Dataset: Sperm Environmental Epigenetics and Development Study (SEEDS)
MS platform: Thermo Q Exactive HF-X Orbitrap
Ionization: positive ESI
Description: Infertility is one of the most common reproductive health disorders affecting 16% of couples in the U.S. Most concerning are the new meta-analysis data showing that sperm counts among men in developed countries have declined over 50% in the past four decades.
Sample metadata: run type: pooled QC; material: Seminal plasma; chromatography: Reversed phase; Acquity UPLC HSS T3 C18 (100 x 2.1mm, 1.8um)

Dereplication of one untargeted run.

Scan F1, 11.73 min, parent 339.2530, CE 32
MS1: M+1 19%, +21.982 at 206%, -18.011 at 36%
mz[322.9547] = 0.146
mz[321.2427] = 1.000 "C20H33O3+ loss of H2O"
mz[310.9376] = 0.147
mz[304.9422] = 0.151
mz[303.2324] = 0.083 "C20H31O2+ loss of 2 H2O"
mz[237.1496] = 0.231 "C14H21O3+"
mz[225.1472] = 0.077
mz[220.8835] = 0.169
mz[218.8703] = 0.157
mz[202.8745] = 0.229
mz[161.1322] = 0.076 "C12H17+"
mz[147.1164] = 0.108 "C11H15+"
mz[123.1168] = 0.083 "C9H15+"
mz[123.0816] = 0.094
mz[121.1020] = 0.082 "C9H13+"
mz[119.0864] = 0.091 "C9H11+"
mz[109.1014] = 0.126 "C8H13+"
mz[107.0865] = 0.129 "C8H11+"
mz[105.0712] = 0.107
mz[99.0810] = 0.082 "C6H11O+"
mz[95.0860] = 0.258 "C7H11+"
mz[93.0704] = 0.127 "C7H9+"
mz[83.0855] = 0.066 "C6H11+"
mz[81.0704] = 0.263 "C6H9+"
mz[80.9470] = 0.084
mz[69.0702] = 0.159 "C5H9+"
mz[67.0546] = 0.167 "C5H7+"
Result: Likely formula C20H34O4 ([M+H]+, ion C20H35O4+). Confidence 0.94.

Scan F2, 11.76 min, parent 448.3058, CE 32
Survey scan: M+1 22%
mz[448.3061] = 1.000 "C26H42NO5+ (precursor)"
mz[430.2945] = 0.033 "C26H40NO4+ loss of H2O"
mz[402.2986] = 0.018
mz[384.2888] = 0.011 "C25H38NO2+ loss of CH2O2 + H2O"
mz[348.2171] = 0.263 "C20H30NO4+"
mz[322.2379] = 0.014 "C19H32NO3+"
mz[302.2116] = 0.081 "C19H28NO2+"
mz[265.1633] = 0.011
mz[246.1465] = 0.011
mz[233.1410] = 0.032 "C14H19NO2+•"
mz[222.1483] = 0.054 "C13H20NO2+"
mz[221.1392] = 0.045
mz[220.1344] = 0.038
mz[219.1614] = 0.018
mz[208.1338] = 0.027 "C12H18NO2+"
mz[176.1434] = 0.066 "C12H18N+"
mz[175.1361] = 0.012
mz[174.1304] = 0.014
mz[165.0780] = 0.070 "C9H11NO2+•"
mz[146.0973] = 0.018 "C10H12N+"
mz[132.0807] = 0.021 "C9H10N+"
mz[119.0729] = 0.058 "C8H9N+•"
mz[112.0686] = 0.014
mz[107.0730] = 0.030 "C7H9N+•"
mz[106.0654] = 0.016 "C7H8N+"
mz[81.0697] = 0.011 "C6H9+"
Result: Composition C26H42NO5+; not identified further. Confidence 0.97.

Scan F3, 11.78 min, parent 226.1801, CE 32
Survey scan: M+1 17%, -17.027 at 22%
mz[226.1814] = 1.000 "C13H24NO2+ (precursor)"
mz[212.9464] = 0.132
mz[208.1683] = 0.075
mz[201.9442] = 0.072
mz[198.1863] = 0.091 "C12H24NO+ loss of CO"
mz[190.1621] = 0.043
mz[183.9343] = 0.048
mz[181.1602] = 0.116
mz[180.1748] = 0.518 "C12H22N+ loss of CH2O2"
mz[173.1339] = 0.090
mz[166.9307] = 0.046
mz[163.1482] = 0.242 "C12H19+ loss of CH5NO2"
mz[124.1134] = 0.061
mz[121.1019] = 0.099 "C9H13+"
mz[110.0970] = 0.037 "C7H12N+"
mz[107.0860] = 0.107 "C8H11+"
mz[97.1010] = 0.110 "C7H13+"
mz[97.0652] = 0.061 "C6H9O+"
mz[95.0860] = 0.144 "C7H11+"
mz[93.0697] = 0.091 "C7H9+"
mz[85.1012] = 0.035 "C6H13+"
mz[84.9597] = 0.181
mz[83.0858] = 0.132 "C6H11+"
mz[81.0703] = 0.143 "C6H9+"
mz[69.0701] = 0.058 "C5H9+"
mz[67.0545] = 0.060 "C5H7+"
mz[57.0703] = 0.061 "C4H9+"
mz[55.0544] = 0.044 "C4H7+"
Result: Composition C13H24NO2+; not identified further. Possibly formed in the source. Confidence 1.00.

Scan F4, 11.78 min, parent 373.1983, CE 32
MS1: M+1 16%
mz[373.1992] = 1.000 "C20H30NaO5+ (precursor)"
mz[355.1870] = 0.037 "C20H28NaO4+ loss of H2O"
mz[340.8816] = 0.006
mz[302.7903] = 0.006
Result: Composition C20H30NaO5+; not identified further. Confidence 0.91.

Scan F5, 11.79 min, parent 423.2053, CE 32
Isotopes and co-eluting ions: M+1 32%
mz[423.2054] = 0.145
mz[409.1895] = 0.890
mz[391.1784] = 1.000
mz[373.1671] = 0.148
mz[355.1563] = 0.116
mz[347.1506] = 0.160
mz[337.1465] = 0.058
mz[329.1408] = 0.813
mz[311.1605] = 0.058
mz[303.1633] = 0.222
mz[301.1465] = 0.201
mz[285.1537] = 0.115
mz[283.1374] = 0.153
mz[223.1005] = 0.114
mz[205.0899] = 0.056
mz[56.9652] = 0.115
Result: Not annotated.

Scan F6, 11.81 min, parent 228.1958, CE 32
mz[228.1919] = 0.203
mz[213.9606] = 0.220
mz[211.1698] = 0.185 "C13H23O2+ loss of NH3"
mz[203.9384] = 0.853
mz[193.1590] = 0.484 "C13H21O+ loss of H2O + NH3"
mz[186.9362] = 0.435
mz[185.9280] = 0.540
mz[183.9117] = 0.119
mz[175.1480] = 0.842 "C13H19+ loss of 2 H2O + NH3"
mz[168.9251] = 0.875
mz[151.1477] = 0.162 "C11H19+ loss of C2H7NO2"
mz[147.1168] = 0.117 "C11H15+ loss of C2H11NO2"
mz[137.0967] = 0.100
mz[133.1016] = 0.212 "C10H13+ loss of C3H13NO2"
mz[123.1170] = 0.097 "C9H15+"
mz[119.0857] = 0.146 "C9H11+"
mz[111.0803] = 0.108 "C7H11O+"
mz[109.1012] = 0.658 "C8H13+"
mz[97.1014] = 0.268 "C7H13+"
mz[97.0647] = 0.099 "C6H9O+"
mz[95.0856] = 1.000 "C7H11+"
mz[93.0701] = 0.109 "C7H9+"
mz[83.0856] = 0.392 "C6H11+"
mz[81.0701] = 0.405 "C6H9+"
mz[71.0495] = 0.119 "C4H7O+"
mz[69.0702] = 0.173 "C5H9+"
mz[67.0543] = 0.275 "C5H7+"
mz[55.0546] = 0.124 "C4H7+"
Result: Composition C13H26NO2+; not identified further. Confidence 0.99.

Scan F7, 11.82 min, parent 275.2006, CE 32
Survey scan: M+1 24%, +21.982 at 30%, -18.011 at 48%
mz[275.2013] = 1.000 "C18H27O2+ (precursor)"
mz[257.1902] = 0.102 "C18H25O+ loss of H2O"
mz[239.1798] = 0.047 "C18H23+ loss of 2 H2O"
mz[215.1799] = 0.152 "C16H23+ loss of C2H4O2"
mz[205.1231] = 0.034 "C13H17O2+ loss of C5H10"
mz[191.1074] = 0.024 "C12H15O2+ loss of C6H12"
mz[187.1120] = 0.058 "C13H15O+ loss of C5H12O"
mz[183.1178] = 0.038
mz[173.1328] = 0.042 "C13H17+"
mz[173.0959] = 0.027 "C12H13O+"
mz[169.1022] = 0.047
mz[161.1330] = 0.042 "C12H17+"
mz[159.1171] = 0.080 "C12H15+"
mz[147.1170] = 0.146 "C11H15+"
mz[145.1014] = 0.140 "C11H13+"
mz[133.1014] = 0.091 "C10H13+"
mz[131.0857] = 0.118 "C10H11+"
mz[121.1009] = 0.030 "C9H13+"
mz[119.0856] = 0.095 "C9H11+"
mz[117.0699] = 0.059 "C9H9+"
mz[107.0861] = 0.029 "C8H11+"
mz[105.0699] = 0.097 "C8H9+"
mz[95.0858] = 0.041 "C7H11+"
mz[93.0699] = 0.041 "C7H9+"
mz[91.0544] = 0.085 "C7H7+"
mz[81.0699] = 0.052 "C6H9+"
mz[69.0701] = 0.025 "C5H9+"
mz[67.0546] = 0.031 "C5H7+"
Result: Composition C18H27O2+; not identified further. Confidence 1.00.

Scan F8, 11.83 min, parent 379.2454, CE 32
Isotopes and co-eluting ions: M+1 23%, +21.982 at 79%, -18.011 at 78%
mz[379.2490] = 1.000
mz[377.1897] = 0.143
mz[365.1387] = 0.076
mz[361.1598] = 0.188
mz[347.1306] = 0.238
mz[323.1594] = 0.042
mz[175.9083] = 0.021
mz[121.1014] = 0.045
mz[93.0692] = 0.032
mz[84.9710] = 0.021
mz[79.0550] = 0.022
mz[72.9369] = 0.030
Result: No annotation.
